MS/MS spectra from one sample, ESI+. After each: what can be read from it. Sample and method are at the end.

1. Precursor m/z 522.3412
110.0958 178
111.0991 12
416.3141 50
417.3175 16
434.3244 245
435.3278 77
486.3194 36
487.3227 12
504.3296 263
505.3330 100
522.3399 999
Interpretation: Ion formula probably C29H48NO7+. Confidence 0.70. Retention 6.0 min.
Assigned peaks: 110.0958 = C7H12N+; 416.3141 = C26H42NO3+; 434.3244 = C26H44NO4+; 486.3194 = C29H44NO5+; 504.3296 = C29H46NO6+; 522.3399 = C29H48NO7+ precursor

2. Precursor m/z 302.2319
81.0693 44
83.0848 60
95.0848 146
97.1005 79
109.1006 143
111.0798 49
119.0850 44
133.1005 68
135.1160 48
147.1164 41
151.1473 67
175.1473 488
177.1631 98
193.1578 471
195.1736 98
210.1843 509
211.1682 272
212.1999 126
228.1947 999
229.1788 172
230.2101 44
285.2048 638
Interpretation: The ion is C16H32NO4+. Confidence 0.93. Retention 6.5 min.
Assigned peaks: 81.0693 = C6H9+; 83.0848 = C6H11+; 95.0848 = C7H11+; 97.1005 = C7H13+; 109.1006 = C8H13+; 111.0798 = C7H11O+; 119.0850 = C9H11+; 133.1005 = C10H13+; 135.1160 = C10H15+; 147.1164 = C11H15+; 151.1473 = C11H19+; 175.1473 = C13H19+; 177.1631 = C13H21+; 193.1578 = C13H21O+; 195.1736 = C13H23O+; 210.1843 = C13H24NO+; 211.1682 = C13H23O2+; 212.1999 = C13H26NO+; 228.1947 = C13H26NO2+; 229.1788 = C13H25O3+; 230.2101 = C13H28NO2+; 285.2048 = C16H29O4+

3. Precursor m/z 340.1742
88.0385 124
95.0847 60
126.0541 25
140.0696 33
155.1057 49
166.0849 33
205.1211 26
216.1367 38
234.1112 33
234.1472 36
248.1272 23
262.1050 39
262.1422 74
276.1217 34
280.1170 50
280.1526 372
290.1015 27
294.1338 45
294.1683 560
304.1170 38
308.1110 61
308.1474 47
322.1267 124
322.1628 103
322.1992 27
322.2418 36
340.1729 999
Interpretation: Likely formula C17H25NO6 ([M+H]+, ion C17H26NO6+). Class: Carboxylic acids and derivatives. Confidence 0.87. Retention 3.9 min.
Assigned peaks: 88.0385 = C3H6NO2+; 95.0847 = C7H11+; 126.0541 = C6H8NO2+; 140.0696 = C7H10NO2+; 155.1057 = C9H15O2+; 166.0849 = C9H12NO2+; 205.1211 = C13H17O2+; 216.1367 = C14H18NO+; 234.1112 = C13H16NO3+; 234.1472 = C14H20NO2+; 248.1272 = C14H18NO3+; 262.1050 = C14H16NO4+; 262.1422 = C15H20NO3+; 276.1217 = C15H18NO4+; 280.1170 = C14H18NO5+; 280.1526 = C15H22NO4+; 294.1683 = C16H24NO4+; 308.1474 = C16H22NO5+; 322.1628 = C17H24NO5+; 340.1729 = C17H26NO6+ precursor

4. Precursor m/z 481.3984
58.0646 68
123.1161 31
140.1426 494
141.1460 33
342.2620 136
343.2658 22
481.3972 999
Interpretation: The ion is C28H53N2O4+. Class: Fatty Acyls. Confidence 1.00. Retention 5.1 min.
Assigned peaks: 58.0646 = C3H8N+; 123.1161 = C9H15+; 140.1426 = C9H18N+; 342.2620 = C19H36NO4+; 481.3972 = C28H53N2O4+ precursor

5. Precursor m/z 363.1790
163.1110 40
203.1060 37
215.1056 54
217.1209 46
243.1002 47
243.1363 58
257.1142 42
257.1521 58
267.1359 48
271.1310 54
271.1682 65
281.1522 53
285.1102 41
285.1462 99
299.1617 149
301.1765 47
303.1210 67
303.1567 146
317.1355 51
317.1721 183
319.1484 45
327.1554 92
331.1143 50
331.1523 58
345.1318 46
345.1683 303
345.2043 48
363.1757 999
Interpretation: Likely formula C20H26O6 ([M+H]+, ion C20H27O6+). Confidence 0.96. Retention 6.3 min.
Assigned peaks: 163.1110 = C11H15O+; 203.1060 = C13H15O2+; 215.1056 = C14H15O2+; 217.1209 = C14H17O2+; 243.1002 = C15H15O3+; 243.1363 = C16H19O2+; 257.1521 = C17H21O2+; 267.1359 = C18H19O2+; 271.1310 = C17H19O3+; 271.1682 = C18H23O2+; 281.1522 = C19H21O2+; 285.1102 = C17H17O4+; 285.1462 = C18H21O3+; 299.1617 = C19H23O3+; 303.1210 = C17H19O5+; 303.1567 = C18H23O4+; 317.1355 = C18H21O5+; 317.1721 = C19H25O4+; 331.1523 = C19H23O5+; 345.1683 = C20H25O5+; 363.1757 = C20H27O6+ precursor

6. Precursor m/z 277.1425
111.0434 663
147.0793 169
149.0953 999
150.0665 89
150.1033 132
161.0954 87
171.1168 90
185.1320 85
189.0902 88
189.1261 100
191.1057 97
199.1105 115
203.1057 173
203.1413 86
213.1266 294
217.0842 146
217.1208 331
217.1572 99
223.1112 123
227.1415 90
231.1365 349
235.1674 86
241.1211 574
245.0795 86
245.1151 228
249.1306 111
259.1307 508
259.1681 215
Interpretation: The ion is C16H21O4+. Confidence 0.99. Retention 6.7 min.
Assigned peaks: 111.0434 = C6H7O2+; 147.0793 = C10H11O+; 149.0953 = C10H13O+; 150.1033 = C10H14O+•; 161.0954 = C11H13O+; 185.1320 = C14H17+; 189.0902 = C12H13O2+; 189.1261 = C13H17O+; 191.1057 = C12H15O2+; 199.1105 = C14H15O+; 203.1057 = C13H15O2+; 203.1413 = C14H19O+; 213.1266 = C15H17O+; 217.0842 = C13H13O3+; 217.1208 = C14H17O2+; 223.1112 = C16H15O+; 231.1365 = C15H19O2+; 241.1211 = C16H17O2+; 245.1151 = C15H17O3+; 259.1307 = C16H19O3+

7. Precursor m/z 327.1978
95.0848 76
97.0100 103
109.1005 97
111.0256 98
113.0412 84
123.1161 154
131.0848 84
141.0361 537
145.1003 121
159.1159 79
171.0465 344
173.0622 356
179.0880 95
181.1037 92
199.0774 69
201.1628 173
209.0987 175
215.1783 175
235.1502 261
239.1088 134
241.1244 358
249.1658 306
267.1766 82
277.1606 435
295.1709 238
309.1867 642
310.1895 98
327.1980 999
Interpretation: The ion is C18H31O3S+. Confidence 0.97. Retention 4.5 min.
Assigned peaks: 95.0848 = C7H11+; 97.0100 = C5H5S+; 109.1005 = C8H13+; 111.0256 = C6H7S+; 113.0412 = C6H9S+; 123.1161 = C9H15+; 131.0848 = C10H11+; 141.0361 = C7H9OS+; 145.1003 = C11H13+; 159.1159 = C12H15+; 171.0465 = C8H11O2S+; 173.0622 = C8H13O2S+; 179.0880 = C11H15S+; 181.1037 = C11H17S+; 199.0774 = C10H15O2S+; 201.1628 = C15H21+; 209.0987 = C12H17OS+; 215.1783 = C16H23+; 235.1502 = C15H23S+; 239.1088 = C13H19O2S+; 241.1244 = C13H21O2S+; 249.1658 = C16H25S+; 267.1766 = C16H27OS+; 277.1606 = C17H25OS+; 295.1709 = C17H27O2S+; 309.1867 = C18H29O2S+; 327.1980 = C18H31O3S+ precursor

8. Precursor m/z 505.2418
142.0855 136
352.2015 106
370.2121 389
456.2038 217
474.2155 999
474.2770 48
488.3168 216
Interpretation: Unassigned. Retention 6.4 min.

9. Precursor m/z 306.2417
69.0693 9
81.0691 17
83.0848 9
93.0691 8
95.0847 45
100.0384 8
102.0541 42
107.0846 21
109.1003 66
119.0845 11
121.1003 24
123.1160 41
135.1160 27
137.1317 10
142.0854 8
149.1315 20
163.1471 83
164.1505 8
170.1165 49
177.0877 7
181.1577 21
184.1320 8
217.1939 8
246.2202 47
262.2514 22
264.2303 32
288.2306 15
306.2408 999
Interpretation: The ion is C19H32NO2+. Confidence 0.99. Retention 5.5 min.
Assigned peaks: 69.0693 = C5H9+; 81.0691 = C6H9+; 83.0848 = C6H11+; 93.0691 = C7H9+; 95.0847 = C7H11+; 100.0384 = C4H6NO2+; 102.0541 = C4H8NO2+; 107.0846 = C8H11+; 109.1003 = C8H13+; 119.0845 = C9H11+; 121.1003 = C9H13+; 123.1160 = C9H15+; 135.1160 = C10H15+; 137.1317 = C10H17+; 142.0854 = C7H12NO2+; 149.1315 = C11H17+; 163.1471 = C12H19+; 170.1165 = C9H16NO2+; 181.1577 = C12H21O+; 184.1320 = C10H18NO2+; 217.1939 = C16H25+; 246.2202 = C17H28N+; 262.2514 = C18H32N+; 264.2303 = C17H30NO+; 288.2306 = C19H30NO+; 306.2408 = C19H32NO2+ precursor

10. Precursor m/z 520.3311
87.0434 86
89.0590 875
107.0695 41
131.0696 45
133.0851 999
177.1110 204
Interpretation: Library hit: undecaethylene glycol; C22H46O12; [M+NH4]+; C(COCCO)OCCOCCOCCOCCOCCOCCOCCOCCOCCO. (Organic oxygen compounds > Organooxygen compounds). Retention 3.9 min.
Assigned peaks: 87.0434 = C4H7O2+; 89.0590 = C4H9O2+ from *CCOCCO; 131.0696 = C6H11O3+; 133.0851 = C6H13O3+ from *CCOCCOCCO; 177.1110 = C8H17O4+ from *CCOCCOCCOCCO

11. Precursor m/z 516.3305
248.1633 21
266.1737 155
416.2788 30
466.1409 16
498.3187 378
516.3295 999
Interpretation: The ion is C30H46NO6+. Confidence 1.00. Retention 6.5 min.
Assigned peaks: 248.1633 = C15H22NO2+; 266.1737 = C15H24NO3+; 498.3187 = C30H44NO5+; 516.3295 = C30H46NO6+ precursor

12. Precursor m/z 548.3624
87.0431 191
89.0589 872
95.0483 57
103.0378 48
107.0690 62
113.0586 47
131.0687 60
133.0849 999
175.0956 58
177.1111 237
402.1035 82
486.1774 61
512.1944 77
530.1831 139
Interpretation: Likely formula C24H50O12 ([M+NH4]+, ion C24H54NO12+). Class: Organooxygen compounds. Confidence 0.93. Retention 3.9 min.
Structure candidates for C24H50O12 [M+NH4]+, most likely first: CCOCCOCCOCCOCCOCCOCCOCCOCCOCCOCCOCCO (in silico) 13%; other 87%
Assigned peaks: 87.0431 = C4H7O2+; 89.0589 = C4H9O2+; 95.0483 = C6H7O+; 103.0378 = C4H7O3+; 107.0690 = C4H11O3+; 113.0586 = C6H9O2+; 131.0687 = C6H11O3+; 133.0849 = C6H13O3+; 175.0956 = C8H15O4+; 177.1111 = C8H17O4+

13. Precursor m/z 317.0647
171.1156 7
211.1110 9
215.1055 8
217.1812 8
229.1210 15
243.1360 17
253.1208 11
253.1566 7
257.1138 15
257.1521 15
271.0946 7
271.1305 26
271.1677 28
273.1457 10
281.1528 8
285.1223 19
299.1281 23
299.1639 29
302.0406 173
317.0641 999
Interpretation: The ion is C16H13O7+. Confidence 0.94. Retention 5.6 min.
Assigned peaks: 302.0406 = C15H10O7+•; 317.0641 = C16H13O7+ precursor

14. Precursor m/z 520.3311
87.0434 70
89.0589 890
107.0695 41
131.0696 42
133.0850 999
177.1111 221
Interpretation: C22H46O12, seen as [M+NH4]+. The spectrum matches undecaethylene glycol, OCCOCCOCCOCCOCCOCCOCCOCCOCCOCCOCCO (MSI level 2). Retention 3.8 min.
Assigned peaks: 87.0434 = C4H7O2+; 89.0589 = C4H9O2+ from *CCOCCO; 131.0696 = C6H11O3+; 133.0850 = C6H13O3+ from *CCOCCOCCO; 177.1111 = C8H17O4+ from *CCOCCOCCOCCO

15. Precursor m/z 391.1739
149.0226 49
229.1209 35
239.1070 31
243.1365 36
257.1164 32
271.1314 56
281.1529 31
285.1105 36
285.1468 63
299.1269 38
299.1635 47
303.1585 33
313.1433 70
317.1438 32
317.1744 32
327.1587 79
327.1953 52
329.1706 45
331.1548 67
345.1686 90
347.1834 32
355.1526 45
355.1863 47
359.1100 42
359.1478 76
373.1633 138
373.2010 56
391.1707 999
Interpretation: Likely formula C21H26O7 ([M+H]+, ion C21H27O7+). Confidence 0.92. Retention 6.0 min.
Assigned peaks: 149.0226 = C8H5O3+; 229.1209 = C15H17O2+; 243.1365 = C16H19O2+; 257.1164 = C16H17O3+; 271.1314 = C17H19O3+; 281.1529 = C19H21O2+; 285.1105 = C17H17O4+; 285.1468 = C18H21O3+; 299.1269 = C18H19O4+; 345.1686 = C20H25O5+; 347.1834 = C20H27O5+; 355.1526 = C21H23O5+; 359.1478 = C20H23O6+; 373.1633 = C21H25O6+; 391.1707 = C21H27O7+ precursor

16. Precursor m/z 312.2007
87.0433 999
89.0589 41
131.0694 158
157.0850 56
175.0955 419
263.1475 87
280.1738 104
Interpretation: Likely formula C13H26O7 ([M+NH4]+, ion C13H30NO7+). Class: Organooxygen compounds. Confidence 0.99. Retention 3.6 min.
Structure candidates for C13H26O7 [M+NH4]+, most likely first: COCCOCCOCCOCCOCCOC(C)=O 18%; 2-methoxy-1,4,7,10,13,16-hexaoxacyclooctadecane, COC1COCCOCCOCCOCCOCCO1 7%; COCCOCCOCCOCCOCCOCC=O 3%; other 72%
Assigned peaks: 87.0433 = C4H7O2+; 89.0589 = C4H9O2+; 131.0694 = C6H11O3+; 157.0850 = C8H13O3+; 263.1475 = C12H23O6+; 280.1738 = C12H26NO6+

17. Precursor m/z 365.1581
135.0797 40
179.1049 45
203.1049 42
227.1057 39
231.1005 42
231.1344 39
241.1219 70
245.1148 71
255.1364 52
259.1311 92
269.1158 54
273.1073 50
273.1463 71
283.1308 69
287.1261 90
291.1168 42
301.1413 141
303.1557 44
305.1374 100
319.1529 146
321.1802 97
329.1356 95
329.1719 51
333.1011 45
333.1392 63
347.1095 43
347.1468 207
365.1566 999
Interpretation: Likely formula C19H24O7 ([M+H]+, ion C19H25O7+). Confidence 0.95. Retention 5.0 min.
Assigned peaks: 135.0797 = C9H11O+; 179.1049 = C11H15O2+; 203.1049 = C13H15O2+; 227.1057 = C15H15O2+; 231.1005 = C14H15O3+; 245.1148 = C15H17O3+; 255.1364 = C17H19O2+; 259.1311 = C16H19O3+; 269.1158 = C17H17O3+; 273.1463 = C17H21O3+; 283.1308 = C18H19O3+; 287.1261 = C17H19O4+; 301.1413 = C18H21O4+; 305.1374 = C17H21O5+; 319.1529 = C18H23O5+; 329.1356 = C19H21O5+; 347.1468 = C19H23O6+; 365.1566 = C19H25O7+ precursor

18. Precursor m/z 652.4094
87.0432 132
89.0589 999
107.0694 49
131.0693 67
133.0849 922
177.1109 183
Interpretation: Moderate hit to HO-PEG14-OH, OCCOCCOCCOCCOCCOCCOCCOCCOCCOCCOCCOCCOCCOCCO; C28H58O15 as [M+NH4]+. The formula is firmer than the structure. Retention 4.3 min.
Assigned peaks: 87.0432 = C4H7O2+; 89.0589 = C4H9O2+; 131.0693 = C6H11O3+; 133.0849 = C6H13O3+; 177.1109 = C8H17O4+

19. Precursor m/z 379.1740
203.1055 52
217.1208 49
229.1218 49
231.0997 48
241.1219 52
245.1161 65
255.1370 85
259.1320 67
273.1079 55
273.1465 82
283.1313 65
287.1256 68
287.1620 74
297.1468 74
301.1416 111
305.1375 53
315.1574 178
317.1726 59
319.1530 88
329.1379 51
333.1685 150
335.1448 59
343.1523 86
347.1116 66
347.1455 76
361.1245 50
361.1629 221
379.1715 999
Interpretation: Likely formula C20H26O7 ([M+H]+, ion C20H27O7+). Confidence 0.94. Retention 5.9 min.
Assigned peaks: 203.1055 = C13H15O2+; 217.1208 = C14H17O2+; 229.1218 = C15H17O2+; 231.0997 = C14H15O3+; 245.1161 = C15H17O3+; 255.1370 = C17H19O2+; 259.1320 = C16H19O3+; 273.1465 = C17H21O3+; 283.1313 = C18H19O3+; 287.1256 = C17H19O4+; 287.1620 = C18H23O3+; 297.1468 = C19H21O3+; 301.1416 = C18H21O4+; 305.1375 = C17H21O5+; 315.1574 = C19H23O4+; 317.1726 = C19H25O4+; 319.1530 = C18H23O5+; 333.1685 = C19H25O5+; 343.1523 = C20H23O5+; 347.1455 = C19H23O6+; 361.1629 = C20H25O6+; 379.1715 = C20H27O7+ precursor

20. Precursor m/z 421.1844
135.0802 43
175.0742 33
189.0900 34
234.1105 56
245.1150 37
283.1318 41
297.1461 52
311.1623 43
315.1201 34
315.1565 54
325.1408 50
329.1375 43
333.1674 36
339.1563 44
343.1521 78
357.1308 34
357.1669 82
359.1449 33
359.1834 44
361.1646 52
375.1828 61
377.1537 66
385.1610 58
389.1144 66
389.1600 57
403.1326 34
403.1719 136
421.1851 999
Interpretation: Likely formula C22H28O8 ([M+H]+, ion C22H29O8+). Class: Prenol lipids. Confidence 0.83. Retention 5.7 min.
Assigned peaks: 135.0802 = C9H11O+; 175.0742 = C11H11O2+; 189.0900 = C12H13O2+; 245.1150 = C15H17O3+; 283.1318 = C18H19O3+; 297.1461 = C19H21O3+; 311.1623 = C20H23O3+; 315.1201 = C18H19O5+; 315.1565 = C19H23O4+; 325.1408 = C20H21O4+; 329.1375 = C19H21O5+; 333.1674 = C19H25O5+; 339.1563 = C21H23O4+; 343.1521 = C20H23O5+; 357.1308 = C20H21O6+; 357.1669 = C21H25O5+; 359.1834 = C21H27O5+; 385.1610 = C22H25O6+; 403.1719 = C22H27O7+; 421.1851 = C22H29O8+ precursor

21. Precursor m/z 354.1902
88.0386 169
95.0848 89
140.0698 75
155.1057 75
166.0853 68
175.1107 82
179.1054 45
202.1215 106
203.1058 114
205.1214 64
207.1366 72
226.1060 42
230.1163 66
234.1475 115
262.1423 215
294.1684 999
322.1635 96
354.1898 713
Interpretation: The ion is C18H28NO6+. Confidence 0.99. Retention 4.8 min.
Assigned peaks: 88.0386 = C3H6NO2+; 95.0848 = C7H11+; 140.0698 = C7H10NO2+; 155.1057 = C9H15O2+; 166.0853 = C9H12NO2+; 175.1107 = C12H15O+; 179.1054 = C11H15O2+; 202.1215 = C13H16NO+; 203.1058 = C13H15O2+; 205.1214 = C13H17O2+; 207.1366 = C13H19O2+; 226.1060 = C11H16NO4+; 234.1475 = C14H20NO2+; 262.1423 = C15H20NO3+; 294.1684 = C16H24NO4+; 322.1635 = C17H24NO5+; 354.1898 = C18H28NO6+ precursor

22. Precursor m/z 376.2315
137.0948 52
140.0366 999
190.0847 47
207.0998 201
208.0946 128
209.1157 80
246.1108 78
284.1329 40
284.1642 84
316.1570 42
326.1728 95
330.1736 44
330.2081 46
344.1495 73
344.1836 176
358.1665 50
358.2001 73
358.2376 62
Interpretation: Unknown. Retention 7.6 min.

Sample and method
Source given for the study: environmental samples
Instrument: LTQ Orbitrap Elite
Material: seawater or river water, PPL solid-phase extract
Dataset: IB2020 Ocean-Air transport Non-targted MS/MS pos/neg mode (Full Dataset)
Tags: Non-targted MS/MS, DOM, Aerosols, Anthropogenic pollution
